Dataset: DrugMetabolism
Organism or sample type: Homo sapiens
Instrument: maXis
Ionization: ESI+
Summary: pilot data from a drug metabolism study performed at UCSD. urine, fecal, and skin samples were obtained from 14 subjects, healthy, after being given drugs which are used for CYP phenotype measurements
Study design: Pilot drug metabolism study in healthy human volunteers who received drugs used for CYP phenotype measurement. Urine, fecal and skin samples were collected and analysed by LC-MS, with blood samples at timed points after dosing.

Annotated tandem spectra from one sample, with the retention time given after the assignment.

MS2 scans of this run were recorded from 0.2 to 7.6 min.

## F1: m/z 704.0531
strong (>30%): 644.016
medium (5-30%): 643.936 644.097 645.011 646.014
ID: C18H21F3N3O23+ fits the precursor and fragments; [M+H]+ of C18H20F3N3O23. Structure not assigned. RT = 62 s.
Annotated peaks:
- 645.011 C16H16F3N2O22+

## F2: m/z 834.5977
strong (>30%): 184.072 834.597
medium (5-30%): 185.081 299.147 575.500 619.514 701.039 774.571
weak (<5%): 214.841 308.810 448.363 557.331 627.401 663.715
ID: phosphatidylcholine; PC 40:6; C48H84NO8P; [M+H]+. RT = 351 s.
Annotated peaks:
- 184.072 C5H15NO4P+
- 185.081 C9H13O4+
- 575.500 C37H67O4+
- 627.401 C34H60O8P+
- 774.571 C46H81NO6P+
- 834.597 C48H85NO8P+ precursor

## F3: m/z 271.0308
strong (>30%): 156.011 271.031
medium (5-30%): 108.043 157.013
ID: [M+H]+ of sulfamethizole (C9H10N4O2S2); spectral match. Cc1nnc(NS(=O)(=O)c2ccc(N)cc2)s1. (Benzenoids / Benzene and substituted derivatives). RT = 146 s.
Annotated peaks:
- 156.011 C6H6NO2S+ (*S(=O)(=O)c1ccc(N)cc1)
- 271.031 C9H11N4O2S2+ precursor

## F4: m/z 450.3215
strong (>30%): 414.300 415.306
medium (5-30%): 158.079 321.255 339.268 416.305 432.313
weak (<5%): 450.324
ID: Glycoursodeoxycholic acid, CC(CCC(=O)NCC(=O)O)C1CCC2C3C(O)CC4CC(O)CCC4(C)C3CCC12C or a close isomer (C26H43NO5, [M+H]+). Likely class: Steroids and steroid derivatives. Estimated probability 0.96. RT = 226 s.
Annotated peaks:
- 158.079 C7H12NO3+
- 321.255 C24H33+
- 339.268 C24H35O+
- 414.300 C26H40NO3+
- 432.313 C26H42NO4+
- 450.324 C26H44NO5+ precursor

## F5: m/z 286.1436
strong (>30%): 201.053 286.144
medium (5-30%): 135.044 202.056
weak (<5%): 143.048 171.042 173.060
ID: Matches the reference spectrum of Piperine. Formula C17H19NO3, ion [M+H]+, structure O=C(C=CC=Cc1ccc2c(c1)OCO2)N1CCCCC1. (Alkaloids and derivatives). RT = 235 s.
Annotated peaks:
- 135.044 C8H7O2+
- 143.048 C10H7O+
- 171.042 C11H7O2+
- 173.060 C11H9O2+ (*C=CC=Cc1ccc2c(c1)OCO2)
- 201.053 C12H9O3+ (*C(=O)C=CC=Cc1ccc2c(c1)OCO2)
- 286.144 C17H20NO3+ precursor

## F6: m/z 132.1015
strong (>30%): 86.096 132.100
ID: C6H14NO2+; most likely C6H13NO2 as [M+H]+. No structure assigned. Likely class: Carboxylic acids and derivatives. Estimated probability 0.99. RT = 20 s.
Structure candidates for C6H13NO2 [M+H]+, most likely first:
- 2-(propylamino)propanoic acid, CCCNC(C)C(=O)O, p=0.05
- Leucine, CC(C)CC(N)C(=O)O, p=0.05
- something else, p=0.90
Annotated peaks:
- 86.096 C5H12N+
- 132.100 C6H14NO2+ precursor

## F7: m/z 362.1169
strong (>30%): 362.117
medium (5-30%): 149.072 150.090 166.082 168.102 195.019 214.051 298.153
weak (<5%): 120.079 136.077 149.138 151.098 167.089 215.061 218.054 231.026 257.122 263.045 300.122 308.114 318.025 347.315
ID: C17H19N3O4S, seen as [M+H]+; assigned to Omeprazole sulfone, COc1ccc2nc(S(=O)(=O)Cc3ncc(C)c(OC)c3C)[nH]c2c1. Likely class: Benzimidazoles. Estimated probability 0.92. RT = 182 s.
Structure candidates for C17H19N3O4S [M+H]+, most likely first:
- Omeprazole sulfone, COc1ccc2nc(S(=O)(=O)Cc3ncc(C)c(OC)c3C)[nH]c2c1, p=0.92
- something else, p=0.08
Annotated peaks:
- 120.079 C8H10N+
- 136.077 C8H10NO+ (*c1ncc(C)c(OC)c1C)
- 149.072 C8H9N2O+ (*c1nc2ccc(OC)cc2[nH]1)
- 150.090 C9H12NO+ (*Cc1ncc(C)c(OC)c1C)
- 166.082 C4H12N3O4+
- 168.102 C9H14NO2+
- 218.054 C10H8N3O3+
- 263.045 C12H11N2O3S+
- 298.153 C17H20N3O2+
- 300.122 C17H18NO4+
- 362.117 C17H20N3O4S+ precursor

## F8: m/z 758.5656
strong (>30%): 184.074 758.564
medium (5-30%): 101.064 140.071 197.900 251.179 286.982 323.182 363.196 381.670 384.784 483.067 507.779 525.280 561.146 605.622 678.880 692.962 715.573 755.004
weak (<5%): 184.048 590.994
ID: Level 3: PC 34:2 | C42H80NO8P | [M+H]+. RT = 268 s.
Annotated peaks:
- 140.071 C7H10NO2+
- 251.179 C19H23+
- 323.182 C18H27O5+
- 363.196 C24H27O3+
- 605.622 C41H81O2+
- 758.564 C42H81NO8P+ precursor

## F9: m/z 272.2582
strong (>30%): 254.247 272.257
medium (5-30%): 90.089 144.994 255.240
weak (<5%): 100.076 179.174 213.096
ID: Ion formula C16H34NO2+; adduct and structure open. Estimated probability 0.98. RT = 224 s.
Annotated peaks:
- 90.089 C4H12NO+
- 100.076 C5H10NO+
- 254.247 C16H32NO+
- 272.257 C16H34NO2+ precursor

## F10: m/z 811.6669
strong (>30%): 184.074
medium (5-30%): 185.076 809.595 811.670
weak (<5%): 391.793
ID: Lipid: SM 42:3;O2 (C47H91N2O6P, [M+H]+). RT = 312 s

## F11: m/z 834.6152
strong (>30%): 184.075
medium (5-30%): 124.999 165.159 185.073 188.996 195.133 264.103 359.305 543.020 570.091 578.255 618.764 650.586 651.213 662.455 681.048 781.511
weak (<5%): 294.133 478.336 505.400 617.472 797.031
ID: Ion formula C47H90KNO6P+; adduct and structure open. Another ion of the same compound would help confirm this. Estimated probability 0.90. RT = 349 s

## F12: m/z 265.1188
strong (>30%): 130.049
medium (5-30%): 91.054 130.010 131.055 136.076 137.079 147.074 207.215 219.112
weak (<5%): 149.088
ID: C13H16N2O4, seen as [M+H]+; assigned to Phenylacetylglutamine, NC(=O)CCC(NC(=O)Cc1ccccc1)C(=O)O. Likely class: Carboxylic acids and derivatives. Estimated probability 0.91. RT = 130 s.
Structure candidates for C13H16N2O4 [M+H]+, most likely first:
- Phenylacetylglutamine, NC(=O)CCC(NC(=O)Cc1ccccc1)C(=O)O, p=0.91
- something else, p=0.09
Annotated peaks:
- 91.054 C7H7+ benzyl/tropylium
- 130.049 C5H8NO3+ (*C(CCC(N)=O)C(=O)O)
- 136.076 C8H10NO+ (*NC(=O)Cc1ccccc1)
- 147.074 C5H11N2O3+ (*NC(CCC(N)=O)C(=O)O)
- 219.112 C12H15N2O2+

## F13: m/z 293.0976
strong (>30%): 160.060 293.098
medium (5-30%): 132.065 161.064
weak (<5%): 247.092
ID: C10H16N2O8, seen as [M+H]+. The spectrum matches EDTA, O=C(O)CN(CCN(CC(=O)O)CC(=O)O)CC(=O)O (MSI level 2). Class: Organic acids and derivatives / Carboxylic acids and derivatives. RT = 16 s.
Annotated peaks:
- 132.065 C5H10NO3+
- 160.060 C6H10NO4+ (*CCN(CC(=O)O)CC(=O)O)
- 247.092 C9H15N2O6+
- 293.098 C10H17N2O8+ precursor

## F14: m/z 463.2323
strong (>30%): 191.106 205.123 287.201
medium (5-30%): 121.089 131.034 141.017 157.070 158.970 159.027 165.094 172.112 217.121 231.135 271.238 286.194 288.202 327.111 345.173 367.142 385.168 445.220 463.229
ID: Ion formula C25H35O8+; adduct and structure open. Estimated probability 0.97. RT = 228 s.
Annotated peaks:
- 131.034 C5H7O4+
- 141.017 C6H5O4+
- 159.027 C6H7O5+
- 191.106 C12H15O2+
- 205.123 C13H17O2+
- 217.121 C14H17O2+
- 231.135 C15H19O2+
- 271.238 C20H31+
- 287.201 C19H27O2+
- 445.220 C25H33O7+
- 463.229 C25H35O8+ precursor

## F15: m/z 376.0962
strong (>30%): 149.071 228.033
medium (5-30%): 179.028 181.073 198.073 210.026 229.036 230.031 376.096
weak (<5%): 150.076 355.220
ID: Level 2: C17H17N3O5S | [M+H]+ | COc1ccc2[nH]c(S(=O)Cc3ncc(C(=O)O)c(OC)c3C)nc2c1. RT = 155 s.
Annotated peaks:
- 149.071 C8H9N2O+ (*c1nc2cc(OC)ccc2[nH]1)
- 179.028 C8H7N2OS+
- 228.033 C9H10NO4S+ (*S(=O)Cc1ncc(C(=O)O)c(OC)c1C)
- 376.096 C17H18N3O5S+ precursor

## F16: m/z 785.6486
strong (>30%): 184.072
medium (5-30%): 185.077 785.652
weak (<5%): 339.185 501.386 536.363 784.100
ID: SM 40:2;O2, C45H89N2O6P, [M+H]+; sphingomyelin by its class-specific fragments. RT = 284 s.
Annotated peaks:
- 184.072 C5H15NO4P+
- 785.652 C45H90N2O6P+ precursor

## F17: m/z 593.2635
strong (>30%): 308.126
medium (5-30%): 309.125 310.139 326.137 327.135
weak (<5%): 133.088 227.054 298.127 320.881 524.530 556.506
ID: Ion formula C34H38N2NaO6+; adduct and structure open. Estimated probability 0.96. RT = 235 s.
Annotated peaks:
- 227.054 C10H11O6+

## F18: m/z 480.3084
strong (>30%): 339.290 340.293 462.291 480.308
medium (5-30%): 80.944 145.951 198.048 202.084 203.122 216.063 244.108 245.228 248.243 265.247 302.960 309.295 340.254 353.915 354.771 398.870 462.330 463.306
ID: Fragments are those of a lysophosphatidylethanolamine. Mass fits LPE 18:1, C23H46NO7P, as [M+H]+. RT = 265 s.
Annotated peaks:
- 245.228 C18H29+
- 339.290 C21H39O3+
- 480.308 C23H47NO7P+ precursor

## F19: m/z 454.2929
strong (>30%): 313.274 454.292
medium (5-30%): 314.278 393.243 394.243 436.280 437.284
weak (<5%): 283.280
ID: LPE 16:0, C21H44NO7P, [M+H]+; lysophosphatidylethanolamine by its class-specific fragments. RT = 259 s.
Annotated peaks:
- 313.274 C19H37O3+
- 436.280 C21H43NO6P+
- 454.292 C21H45NO7P+ precursor

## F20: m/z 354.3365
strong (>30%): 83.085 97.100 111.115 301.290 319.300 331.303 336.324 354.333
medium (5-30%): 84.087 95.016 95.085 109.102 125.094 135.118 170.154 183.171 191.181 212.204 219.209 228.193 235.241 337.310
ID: Ion formula C22H44NO2+; adduct and structure open. Estimated probability 0.97. RT = 317 s.
Annotated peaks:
- 83.085 C6H11+
- 95.085 C7H11+
- 97.100 C7H13+
- 109.102 C8H13+
- 111.115 C8H15+
- 170.154 C10H20NO+
- 191.181 C14H23+
- 228.193 C13H26NO2+
- 235.241 C17H31+
- 301.290 C22H37+
- 319.300 C22H39O+
- 336.324 C22H42NO+
- 337.310 C22H41O2+
- 354.333 C22H44NO2+ precursor
